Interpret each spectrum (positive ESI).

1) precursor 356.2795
57.070 46 C4H9+
89.060 34
93.070 7 C7H9+
121.065 67 C8H9O+
133.086 19
139.075 7 C8H11O2+
165.091 51 C10H13O2+
209.117 4
227.128 100 C12H19O4+
228.131 6
Assignment: Composition C20H38NO4+; not identified further. Likely class: Benzene and substituted derivatives. RT = 6.4 min

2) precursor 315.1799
89.060 53 C4H9O2+
91.054 5 C7H7+
93.070 19 C7H9+
95.049 4 C6H7O+
121.065 100 C8H9O+
122.068 4
133.086 22 C6H13O3+
147.081 6 C10H11O+
165.091 30 C10H13O2+
209.117 6 C12H17O3+
Assignment: Composition C16H27O6+; not identified further. Likely class: Phenol ethers. May be an in-source fragment. RT = 6.4 min

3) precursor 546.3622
57.070 29 C4H9+
87.044 34 C4H7O2+
89.060 35 C4H9O2+
103.039 100 C4H7O3+
121.065 25 C8H9O+
131.070 16 C6H11O3+
133.086 21 C6H13O3+
165.091 17 C10H13O2+
233.190 13 C16H25O+
277.216 17 C18H29O2+
Assignment: C28H52NO9+; most likely C28H48O9 as [M+NH4]+. No structure assigned. RT = 6.4 min.
Structure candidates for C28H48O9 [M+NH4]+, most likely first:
CC(C)(C)CC(C)(C)c1ccc(OCCOCCOCCOCCOCCOCCOCC(=O)O)cc1 (in silico) 0.22
CCCCCCCCc1ccc(OCCOCCOCCOCCOCCOCCOCC(=O)O)cc1 0.06
not listed 0.72

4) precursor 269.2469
57.070 99 C4H9+
69.070 100 C5H9+
71.086 81 C5H11+
83.086 87 C6H11+
95.086 70 C7H11+
97.101 76 C7H13+
109.101 69 C8H13+
135.117 67 C10H15+
149.133 62
233.227 62 C17H29+
Assignment: Composition C17H33O2+; not identified further. Likely class: Fatty Acyls. RT = 6.5 min.
Structure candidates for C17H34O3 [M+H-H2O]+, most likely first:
methyl 7-hydroxyhexadecanoate, CCCCCCCCCC(O)CCCCCC(=O)OC 0.07
methyl 10-hydroxyhexadecanoate, CCCCCCC(O)CCCCCCCCC(=O)OC 0.07
methyl 8-hydroxyhexadecanoate, CCCCCCCCC(O)CCCCCCC(=O)OC 0.06
methyl 6-hydroxyhexadecanoate, CCCCCCCCCCC(O)CCCCC(=O)OC 0.05
methyl 9-hydroxyhexadecanoate, CCCCCCCC(O)CCCCCCCC(=O)OC 0.03
not listed 0.72

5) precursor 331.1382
81.034 65 C5H5O+
95.049 56 C6H7O+
99.044 50 C5H7O2+
109.028 72 C6H5O2+
111.044 37 C6H7O2+
113.060 58 C6H9O2+
125.060 44 C7H9O2+
141.054 100 C7H9O3+
149.060 40 C9H9O2+
155.070 90 C8H11O3+
Assignment: Tentative composition C15H23O8+. RT = 6.6 min

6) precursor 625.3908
57.034 6 C3H5O+
59.050 20 C3H7O+
73.029 12 C3H5O2+
80.055 6
87.044 8 C4H7O2+
89.060 25 C4H9O2+
117.091 5 C6H13O2+
133.086 15 C6H13O3+
177.112 5 C8H17O4+
625.393 100 C32H58NaO10+ (precursor)
Assignment: C32H58NaO10+; most likely C32H58O10 as [M+Na]+. No structure assigned. This ion alone may not settle the call. RT = 6.6 min

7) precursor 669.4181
59.050 86 C3H7O+
73.029 32 C3H5O2+
80.054 14
87.044 22 C4H7O2+
89.060 90 C4H9O2+
102.068 13
117.091 21 C6H13O2+
133.086 42 C6H13O3+
177.112 18 C8H17O4+
669.419 100 C34H62NaO11+ (precursor)
Assignment: C34H62NaO11+; most likely C34H62O11 as [M+Na]+. No structure assigned. This ion alone may not settle the call. RT = 6.6 min

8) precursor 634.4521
57.070 20 C4H9+
71.086 34 C5H11+
87.044 18 C4H7O2+
89.060 100 C4H9O2+
121.065 19 C8H9O+
133.086 61 C6H13O3+
165.091 14 C10H13O2+
177.112 17 C8H17O4+
247.205 22 C17H27O+
291.231 26 C19H31O2+
Assignment: C33H60O10, seen as [M+NH4]+. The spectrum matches Nonoxynol-9, CCCCCCCCCc1ccc(OCCOCCOCCOCCOCCOCCOCCOCCOCCO)cc1 (MSI level 2). Belongs to Benzenoids / Phenol ethers. RT = 6.7 min

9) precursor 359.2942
81.070 73 C6H9+
95.085 91 C7H11+
107.085 40 C8H11+
109.101 62 C8H13+
121.101 63 C9H13+
135.117 100 C10H15+
149.132 84 C11H17+
163.148 49 C12H19+
195.138 34 C12H19O2+
359.294 88 C24H39O2+ (precursor)
Assignment: Composition C24H39O2+; not identified further. Likely class: Steroids and steroid derivatives. RT = 6.7 min

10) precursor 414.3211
57.070 14 C4H9+
71.086 30 C5H11+
89.060 47
121.065 52 C8H9O+
133.086 24
151.075 14 C9H11O2+
165.091 39 C10H13O2+
209.117 11 C12H17O3+
271.154 100 C14H23O5+
397.295 9 C23H41O5+
Assignment: Composition C23H44NO5+; not identified further. RT = 6.7 min

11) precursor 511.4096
59.050 33 C3H7O+
73.065 13 C4H9O+
90.977 30
154.122 100 C9H16NO+
158.964 19
172.133 54 C9H18NO2+
194.117 36 C11H16NO2+
211.144 11 C11H19N2O2+
226.951 23
294.278 11 C19H36NO+
Assignment: Composition C29H55N2O5+; not identified further. Likely class: Carboxylic acids and derivatives. RT = 6.8 min.
Structure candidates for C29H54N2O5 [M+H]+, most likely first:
CCCCCCC(O)CCCCCCCCCCC(=O)NCC(=O)NCC1(CC(=O)O)CCCCC1 (in silico) 0.13
not listed 0.87

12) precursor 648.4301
57.070 19 C4H9+
59.050 46 C3H7O+
71.086 24 C5H11+
73.029 16 C3H5O2+
87.044 66 C4H7O2+
89.060 80 C4H9O2+
103.039 100 C4H7O3+
131.070 17 C6H11O3+
133.086 42 C6H13O3+
291.231 17 C19H31O2+
Assignment: C33H62NO11+; most likely C33H58O11 as [M+NH4]+. No structure assigned. Likely class: Phenol ethers. RT = 6.8 min.
Structure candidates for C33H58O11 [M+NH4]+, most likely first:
CCCCCCCCCc1ccc(OCCOCCOCCOCCOCCOCCOCCOCCOCC(=O)O)cc1 (in silico) 0.11
CCC(C)CCC(CC)c1ccc(OCCOCCOCCOCCOCCOCCOCCOCCOCC(=O)O)cc1 0.05
not listed 0.84

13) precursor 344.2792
76.040 100 C2H6NO2+
81.070 12 C6H9+
95.049 26 C6H7O+
99.044 18 C5H7O2+
109.028 27 C6H5O2+
113.060 27 C6H9O2+
121.101 12 C9H13+
141.055 52 C7H9O3+
155.070 40 C8H11O3+
326.268 16 C19H36NO3+
Assignment: Composition C19H38NO4+; not identified further. Likely class: Carboxylic acids and derivatives. RT = 6.8 min

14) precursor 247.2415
81.070 35 C6H9+
93.070 29 C7H9+
95.086 40 C7H11+
107.086 31 C8H11+
109.101 26 C8H13+
121.101 53 C9H13+
135.117 51 C10H15+
149.133 36 C11H17+
163.148 25 C12H19+
247.242 100 C18H31+ (precursor)
Assignment: Composition C18H31+; not identified further. RT = 6.9 min

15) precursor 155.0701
67.055 7 C5H7+
71.049 7 C4H7O+
81.034 4 C5H5O+
95.049 100 C6H7O+
96.052 3
97.065 11 C6H9O+
123.044 4
125.060 9 C7H9O2+
127.075 21 C7H11O2+
155.070 35 C8H11O3+ (precursor)
Assignment: Composition C8H11O3+; not identified further. RT = 6.9 min

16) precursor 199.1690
55.055 49 C4H7+
57.070 37 C4H9+
69.070 78 C5H9+
81.070 50 C6H9+
83.086 99 C6H11+
95.086 33 C7H11+
97.101 66 C7H13+
107.086 54 C8H11+
121.101 41 C9H13+
163.148 100 C12H19+
Assignment: Composition C12H23O2+; not identified further. RT = 6.9 min.
Structure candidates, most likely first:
5-Dodecanolide, CCCCCCCC1CCCC(=O)O1 as [M+H]+ 0.30
3-hydroxylauric acid, CCCCCCCCCC(O)CC(=O)O as [M+H-H2O]+ 0.03
not listed 0.67

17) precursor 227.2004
57.070 62 C4H9+
69.070 100 C5H9+
81.070 49 C6H9+
83.086 63 C6H11+
95.086 60 C7H11+
97.101 52 C7H13+
121.101 55 C9H13+
135.117 73
149.132 47 C11H17+
191.179 80 C14H23+
Assignment: Composition C14H27O2+; not identified further. RT = 6.9 min

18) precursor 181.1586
55.055 33 C4H7+
69.070 40 C5H9+
81.070 40 C6H9+
83.086 60 C6H11+
95.086 38 C7H11+
97.101 41 C7H13+
107.086 46 C8H11+
140.068 45
163.148 99 C12H19+
181.159 100 C12H21O+ (precursor)
Assignment: Composition C12H21O+; not identified further. RT = 6.9 min

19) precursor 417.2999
81.070 11 C6H9+
95.086 9 C7H11+
137.060 100 C8H9O2+
165.091 44 C10H13O2+
177.091 15 C11H13O2+
191.107 8 C12H15O2+
203.106 9 C13H15O2+
205.123 9 C13H17O2+
207.102 16 C12H15O3+
399.286 8
Assignment: Tentative composition C26H41O4+. RT = 6.9 min

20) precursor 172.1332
72.045 10
81.034 11
89.071 15
95.049 14
113.060 9
119.086 8 C9H11+
137.096 38 C9H13O+
149.940 9
154.123 100 C9H16NO+
172.133 59 C9H18NO2+ (precursor)
Assignment: Tentative: gabapentin (C9H17NO2, [M+H]+), NCC1(CC(=O)O)CCCCC1, or a close isomer. Class: Carboxylic acids and derivatives. RT = 7.0 min

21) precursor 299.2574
69.070 91 C5H9+
71.086 67 C5H11+
81.070 66 C6H9+
83.086 98 C6H11+
95.086 74 C7H11+
97.101 100 C7H13+
99.080 55 C6H11O+
109.101 54 C8H13+
111.117 47 C8H15+
299.258 58 C18H35O3+ (precursor)
Assignment: Composition C18H35O3+; not identified further. RT = 7.0 min

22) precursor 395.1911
75.044 7 C3H7O2+
81.034 6 C5H5O+
95.049 24 C6H7O+
99.044 30 C5H7O2+
113.060 5 C6H9O2+
125.060 13 C7H9O2+
127.076 8 C7H11O2+
141.055 7 C7H9O3+
155.070 100 C8H11O3+
173.081 9 C8H13O4+
Assignment: C17H31O10+; most likely C17H30O10 as [M+H]+. No structure assigned. RT = 7.0 min.
Structure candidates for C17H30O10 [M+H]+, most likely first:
COCC1OC(OC2C3COC(O3)C(OC)C2OC)C(OC)C(OC)C1O (in silico) 0.10
COCC1OC(OC2C3COC(O3)C(O)C2OC)C(OC)C(OC)C1OC (in silico) 0.03
COCC1OC(OC2C=C(OC)C(O)OC2CO)C(OC)C(OC)C1OC 0.03
COCC1OC(OC2C3COC(O3)C(OC)C2OC)C(O)C(OC)C1OC (in silico) 0.03
not listed 0.81

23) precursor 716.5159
57.070 31 C4H9+
59.050 26 C3H7O+
71.086 30 C5H11+
85.101 21 C6H13+
87.044 24 C4H7O2+
89.060 60 C4H9O2+
103.039 100 C4H7O3+
117.091 14 C6H13O2+
133.086 34 C6H13O3+
177.112 12 C8H17O4+
Assignment: C35H74NO13+; most likely C35H70O13 as [M+NH4]+. No structure assigned. RT = 7.1 min.
Structure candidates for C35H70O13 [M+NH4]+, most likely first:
CCCCCCCCCCCCCOCCOCCOCCOCCOCCOCCOCCOCCOCCOCCOCC(=O)O 0.49
not listed 0.51

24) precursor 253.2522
57.070 90 C4H9+
67.055 32 C5H7+
71.086 100 C5H11+
81.070 71 C6H9+
95.086 36 C7H11+
97.101 20 C7H13+
109.101 33 C8H13+
123.117 42 C9H15+
141.127 74 C9H17O+
253.252 33 C17H33O+ (precursor)
Assignment: Composition C17H33O+; not identified further. Likely class: Fatty Acyls. RT = 7.1 min

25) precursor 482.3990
95.086 100 C7H11+
109.101 72 C8H13+
121.101 46 C9H13+
135.117 45 C10H15+
149.133 48 C11H17+
161.133 39 C12H17+
163.148 64 C12H19+
203.180 61 C15H23+
423.362 72 C30H47O+
441.373 55 C30H49O2+
Assignment: Composition C32H52NO2+; not identified further. This ion alone may not settle the call. RT = 7.1 min

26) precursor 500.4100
95.086 100 C7H11+
107.086 47 C8H11+
109.101 70 C8H13+
135.117 58 C10H15+
149.132 42 C11H17+
163.148 67 C12H19+
177.164 43 C13H21+
203.179 63 C15H23+
423.362 98 C30H47O+
441.372 78 C30H49O2+
Assignment: Tentative composition C32H54NO3+. RT = 7.1 min

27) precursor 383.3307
57.070 62 C4H9+
89.060 72
95.086 46 C7H11+
121.065 86 C8H9O+
133.086 35
163.148 100 C12H19+
165.091 53
175.148 35 C13H19+
271.154 72
383.329 60 C27H43O+ (precursor)
Assignment: Composition C27H43O+; not identified further. RT = 7.1 min

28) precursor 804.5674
57.070 12 C4H9+
59.050 10 C3H7O+
71.086 12 C5H11+
85.101 7 C6H13+
87.044 26 C4H7O2+
89.060 67 C4H9O2+
103.039 100 C4H7O3+
131.070 8 C6H11O3+
133.086 44 C6H13O3+
177.112 12 C8H17O4+
Assignment: C39H82NO15+; most likely C39H78O15 as [M+NH4]+. No structure assigned. Likely class: Carboxylic acids and derivatives. RT = 7.1 min.
Structure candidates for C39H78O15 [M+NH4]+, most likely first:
CCCCCCCCCCCCCOCCOCCOCCOCCOCCOCCOCCOCCOCCOCCOCCOCCOCC(=O)O 0.44
CCCCCCCCCCCCCOC(=O)COCCOCCOCCOCCOCCOCCOCCOCCOCCOCCOCCOCCO (in silico) 0.03
CCCCCCCCCCCCOCCOCCOCCOCCOCCOCCOCCOCCOCCOCCOCCOCCOCC(=O)OC 0.03
not listed 0.50

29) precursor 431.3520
90.977 12
151.075 100 C9H11O2+
158.964 8
177.091 6 C11H13O2+
191.107 8 C12H15O2+
203.107 6 C13H15O2+
217.123 6 C14H17O2+
221.118 10 C13H17O3+
226.952 7
431.352 18 C28H47O3+ (precursor)
Assignment: Composition C28H47O3+; not identified further. RT = 7.2 min

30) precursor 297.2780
57.070 100 C4H9+
69.070 58 C5H9+
71.086 82 C5H11+
81.070 59 C6H9+
83.086 73 C6H11+
95.086 53 C7H11+
97.101 56 C7H13+
107.086 46 C8H11+
121.101 58 C9H13+
135.117 47 C10H15+
Assignment: Composition C19H37O2+; not identified further. RT = 7.2 min

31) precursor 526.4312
57.070 4
71.086 4
87.044 2
89.060 100
133.086 66
177.112 17
221.139 2
283.175 3
327.201 32 C14H31O8+
Assignment: C27H60NO8+; most likely C27H56O8 as [M+NH4]+. No structure assigned. Likely class: Organooxygen compounds. RT = 7.2 min.
Structure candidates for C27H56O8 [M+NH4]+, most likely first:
CCCCCCCCCCCCCOCCOCCOCCOCCOCCOCCOCCO 0.19
CCCCCCCCCCCC(C)OCCOCCOCCOCCOCCOCCOCCO (in silico) 0.10
not listed 0.71

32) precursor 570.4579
57.070 4
87.044 4 C4H7O2+
89.060 100 C4H9O2+
95.049 4
99.044 8 C5H7O2+
101.060 17 C5H9O2+
133.086 71 C6H13O3+
155.071 23 C8H11O3+
177.112 21 C8H17O4+
371.228 27 C16H35O9+
Assignment: C29H64NO9+; most likely C29H60O9 as [M+NH4]+. No structure assigned. Likely class: Organooxygen compounds. RT = 7.2 min.
Structure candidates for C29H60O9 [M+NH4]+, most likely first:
CCCCCCCCCCCC(C)OCCOCCOCCOCCOCCOCCOCCOCCO 0.26
CCCCCCCCCCCCCOCCOCCOCCOCCOCCOCCOCCOCCO 0.14
CCCCCCCCCCC(CC)OCCOCCOCCOCCOCCOCCOCCOCCO (in silico) 0.04
CCCCCCC(CCCCCC)OCCOCCOCCOCCOCCOCCOCCOCCO (in silico) 0.03
not listed 0.53

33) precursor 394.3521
71.086 12 C5H11+
89.060 94
95.049 18 C6H7O+
99.044 21 C5H7O2+
125.060 13 C7H9O2+
133.086 50
149.024 14
155.070 83
195.123 100 C8H19O5+
394.347 25
Assignment: C21H48NO5+; most likely C21H44O5 as [M+NH4]+. No structure assigned. Likely class: Organooxygen compounds. RT = 7.3 min.
Structure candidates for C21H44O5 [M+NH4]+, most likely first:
2-[2-[2-(2-tridecoxyethoxy)ethoxy]ethoxy]ethanol, CCCCCCCCCCCCCOCCOCCOCCOCCO 0.44
2-[2-[2-[2-(11-methyldodecoxy)ethoxy]ethoxy]ethoxy]ethanol, CC(C)CCCCCCCCCCOCCOCCOCCOCCO 0.05
not listed 0.51

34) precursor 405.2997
151.075 100 C9H11O2+
152.079 4
177.091 4
191.107 22 C12H15O2+
205.122 6 C13H17O2+
387.289 5 C25H39O3+
Assignment: Composition C25H41O4+; not identified further. Likely class: Prenol lipids. RT = 7.3 min

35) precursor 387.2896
95.086 5 C7H11+
123.117 4 C9H15+
151.076 34 C9H11O2+
175.112 31 C12H15O+
177.091 17 C11H13O2+
189.128 16 C13H17O+
191.107 100 C12H15O2+
192.110 4
205.123 18 C13H17O2+
387.289 21 C25H39O3+ (precursor)
Assignment: Tentative composition C25H39O3+. RT = 7.3 min

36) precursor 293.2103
71.086 11 C5H11+
95.049 35 C6H7O+
95.085 6 C7H11+
119.085 10 C9H11+
151.112 100 C10H15O+
163.112 13 C11H15O+
177.128 10 C12H17O+
223.133 16 C13H19O3+
275.200 13 C18H27O2+
293.210 49 C18H29O3+ (precursor)
Assignment: Composition C18H29O3+; not identified further. RT = 7.3 min

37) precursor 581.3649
59.050 10 C3H7O+
73.029 6 C3H5O2+
87.044 6 C4H7O2+
89.060 23 C4H9O2+
90.977 5
133.086 8 C6H13O3+
270.799 4
316.697 5
317.206 20
581.366 100 C30H54NaO9+ (precursor)
Assignment: C30H54NaO9+; most likely C30H54O9 as [M+Na]+. No structure assigned. This ion alone may not settle the call. RT = 7.4 min

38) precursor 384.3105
57.070 72 C4H9+
73.065 64 C4H9O+
89.060 42
117.091 78 C6H13O2+
121.065 91 C8H9O+
128.107 45
145.134 89
165.091 46 C10H13O2+
255.159 100 C14H23O4+
317.206 44
Assignment: Composition C22H42NO4+; not identified further. RT = 7.4 min

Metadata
Species: Homo sapiens
Acquired on: Q Exactive
Preparation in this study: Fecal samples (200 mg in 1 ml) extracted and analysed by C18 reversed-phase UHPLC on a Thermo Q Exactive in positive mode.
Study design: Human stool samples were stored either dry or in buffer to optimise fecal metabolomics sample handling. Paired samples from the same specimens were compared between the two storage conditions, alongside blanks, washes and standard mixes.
Treatment: stored in buffer
Material: stool
Method: C18 RP UHPLC positive, Q Exactive
Study: Neurogerm Core buffer-stored samples.
MassIVE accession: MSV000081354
